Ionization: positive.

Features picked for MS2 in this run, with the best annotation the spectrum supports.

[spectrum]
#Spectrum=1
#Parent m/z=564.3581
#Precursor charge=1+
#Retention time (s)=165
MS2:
87.0447=6%;
89.0591=57% C4H9O2+;
103.0368=12%;
133.0857=34% C6H13O3+;
177.1105=23%;
199.0658=5%;
219.1210=6% C10H19O5+;
221.1373=5% C10H21O5+;
249.1051=7%;
265.1399=6%;
265.1656=14% C15H23NO3+•;
267.1595=16% C18H21NO+•;
268.1620=10%;
293.1411=6%;
321.1237=7%;
339.2090=5%;
384.2021=6%;
547.3287=77% C24H51O13+ (NH3 lost);
548.3442=21%;
561.1614=7%;
561.3073=7%;
564.3570=100% C24H54NO13+ (precursor)
-> Composition C24H54NO13+; not identified further. Likely class: Organooxygen compounds.

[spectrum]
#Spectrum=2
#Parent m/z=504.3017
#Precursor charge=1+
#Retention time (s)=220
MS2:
87.0444=11% C4H7O2+;
89.0596=100% C4H9O2+;
90.0627=11%;
103.0635=13%;
124.0806=15%;
133.0860=94% C6H13O3+;
134.0937=13%;
144.0763=31%;
155.0995=22%;
161.0955=13% C11H13O+;
175.0954=14% C8H15O4+;
177.1123=54%;
188.1019=23%;
191.1286=13% C12H17NO+•;
195.1116=15%;
210.1055=16%;
221.1368=15% C10H21O5+;
232.1292=18%;
261.1494=12% C19H19N+•;
305.1274=11%;
389.2092=10%;
501.2333=19%
-> Composition C21H46NO12+; not identified further.

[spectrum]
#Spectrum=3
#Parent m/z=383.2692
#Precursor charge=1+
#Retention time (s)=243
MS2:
119.0484=20% C8H7O+;
120.0516=2%;
192.1380=100% C12H18NO+;
193.1411=19%;
194.1441=1%
-> Composition C24H35N2O2+; not identified further. Likely class: Benzene and substituted derivatives.
